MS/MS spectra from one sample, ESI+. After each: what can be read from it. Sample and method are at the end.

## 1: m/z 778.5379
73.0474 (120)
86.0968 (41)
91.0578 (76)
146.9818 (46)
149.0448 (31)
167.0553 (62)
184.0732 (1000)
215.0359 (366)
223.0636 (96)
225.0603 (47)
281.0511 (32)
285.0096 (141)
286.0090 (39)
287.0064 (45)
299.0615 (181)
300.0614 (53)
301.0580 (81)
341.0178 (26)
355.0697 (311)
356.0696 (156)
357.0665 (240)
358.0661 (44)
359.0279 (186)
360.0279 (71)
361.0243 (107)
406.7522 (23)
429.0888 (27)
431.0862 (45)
Likely formula C44H76NO8P ([M+H]+, ion C44H77NO8P+). Estimated probability 0.90. Eluted at 1557 s.
Fragment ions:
- m/z 184.0732 C5H15NO4P+
- m/z 86.0968 C5H12N+

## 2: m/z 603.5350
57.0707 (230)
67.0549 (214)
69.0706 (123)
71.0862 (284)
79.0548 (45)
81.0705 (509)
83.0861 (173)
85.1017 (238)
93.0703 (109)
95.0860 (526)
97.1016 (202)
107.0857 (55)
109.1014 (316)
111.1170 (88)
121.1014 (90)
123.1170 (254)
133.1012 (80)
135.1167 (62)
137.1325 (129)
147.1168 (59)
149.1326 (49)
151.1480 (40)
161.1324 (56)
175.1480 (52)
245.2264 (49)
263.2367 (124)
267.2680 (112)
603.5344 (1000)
The ion is C39H71O4+. Estimated probability 0.99. Eluted at 1558 s.
Fragment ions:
- m/z 603.5344 C39H71O4+ precursor
- m/z 267.2680 C18H35O+
- m/z 263.2367 C18H31O+
- m/z 245.2264 C18H29+
- m/z 175.1480 C13H19+
- m/z 161.1324 C12H17+
- m/z 151.1480 C11H19+
- m/z 149.1326 C11H17+
- m/z 147.1168 C11H15+
- m/z 137.1325 C10H17+
- m/z 135.1167 C10H15+
- m/z 133.1012 C10H13+
- m/z 123.1170 C9H15+
- m/z 121.1014 C9H13+
- m/z 111.1170 C8H15+
- m/z 109.1014 C8H13+
- m/z 107.0857 C8H11+
- m/z 97.1016 C7H13+
- m/z 95.0860 C7H11+
- m/z 93.0703 C7H9+
- m/z 85.1017 C6H13+
- m/z 83.0861 C6H11+
- m/z 81.0705 C6H9+
- m/z 79.0548 C6H7+
- m/z 71.0862 C5H11+
- m/z 69.0706 C5H9+
- m/z 67.0549 C5H7+
- m/z 57.0707 C4H9+

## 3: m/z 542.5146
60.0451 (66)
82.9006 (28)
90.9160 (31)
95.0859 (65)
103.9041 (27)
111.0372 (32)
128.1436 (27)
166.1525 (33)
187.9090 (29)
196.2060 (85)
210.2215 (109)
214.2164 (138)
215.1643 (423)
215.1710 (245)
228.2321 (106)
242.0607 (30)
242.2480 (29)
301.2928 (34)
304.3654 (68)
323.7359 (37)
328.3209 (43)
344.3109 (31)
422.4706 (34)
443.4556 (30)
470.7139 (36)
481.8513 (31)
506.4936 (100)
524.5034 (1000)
The ion is C33H68NO4+. Estimated probability 0.98. Eluted at 1517 s.
Fragment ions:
- m/z 524.5034 C33H66NO3+ (H2O lost)
- m/z 506.4936 C33H64NO2+ (2 H2O lost)
- m/z 328.3209 C20H42NO2+
- m/z 228.2321 C14H30NO+
- m/z 215.1643 C12H23O3+
- m/z 214.2164 C13H28NO+
- m/z 210.2215 C14H28N+
- m/z 196.2060 C13H26N+
- m/z 95.0859 C7H11+
- m/z 60.0451 C2H6NO+

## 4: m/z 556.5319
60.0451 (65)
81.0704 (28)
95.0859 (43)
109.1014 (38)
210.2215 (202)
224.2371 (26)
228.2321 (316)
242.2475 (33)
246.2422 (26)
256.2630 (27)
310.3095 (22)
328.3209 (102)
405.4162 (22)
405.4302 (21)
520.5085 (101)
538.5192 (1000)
Likely formula C34H69NO4 ([M+H]+, ion C34H70NO4+). Estimated probability 0.97. Eluted at 1542 s.
Fragment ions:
- m/z 538.5192 C34H68NO3+ (H2O lost)
- m/z 520.5085 C34H66NO2+ (2 H2O lost)
- m/z 328.3209 C20H42NO2+
- m/z 228.2321 C14H30NO+
- m/z 210.2215 C14H28N+
- m/z 95.0859 C7H11+
- m/z 60.0451 C2H6NO+

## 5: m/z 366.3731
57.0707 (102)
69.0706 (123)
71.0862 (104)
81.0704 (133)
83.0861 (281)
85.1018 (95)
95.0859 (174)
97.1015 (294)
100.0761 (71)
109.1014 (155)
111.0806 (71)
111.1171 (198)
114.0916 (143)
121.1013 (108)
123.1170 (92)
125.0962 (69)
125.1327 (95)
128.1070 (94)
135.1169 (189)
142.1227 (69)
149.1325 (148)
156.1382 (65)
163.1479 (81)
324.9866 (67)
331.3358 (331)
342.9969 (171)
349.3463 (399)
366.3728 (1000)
Likely formula C24H47NO ([M+H]+, ion C24H48NO+). Estimated probability 0.94. Eluted at 1557 s.
Fragment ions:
- m/z 366.3728 C24H48NO+ precursor
- m/z 349.3463 C24H45O+ (NH3 lost)
- m/z 331.3358 C24H43+ (H2O + NH3 lost)
- m/z 163.1479 C12H19+
- m/z 156.1382 C9H18NO+
- m/z 149.1325 C11H17+
- m/z 142.1227 C8H16NO+
- m/z 135.1169 C10H15+
- m/z 128.1070 C7H14NO+
- m/z 125.1327 C9H17+
- m/z 125.0962 C8H13O+
- m/z 123.1170 C9H15+
- m/z 121.1013 C9H13+
- m/z 114.0916 C6H12NO+
- m/z 111.1171 C8H15+
- m/z 111.0806 C7H11O+
- m/z 109.1014 C8H13+
- m/z 100.0761 C5H10NO+
- m/z 97.1015 C7H13+
- m/z 95.0859 C7H11+
- m/z 85.1018 C6H13+
- m/z 83.0861 C6H11+
- m/z 81.0704 C6H9+
- m/z 71.0862 C5H11+
- m/z 69.0706 C5H9+
- m/z 57.0707 C4H9+

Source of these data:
Organism: Euploea core
Acquired on: Q Exactive
Study design: Untargeted metabolomics of a gut segment (midgut, MG1) from the butterfly Euploea core.
Dataset: Euploeacore ECMG1gutsegment untargeted mzxml
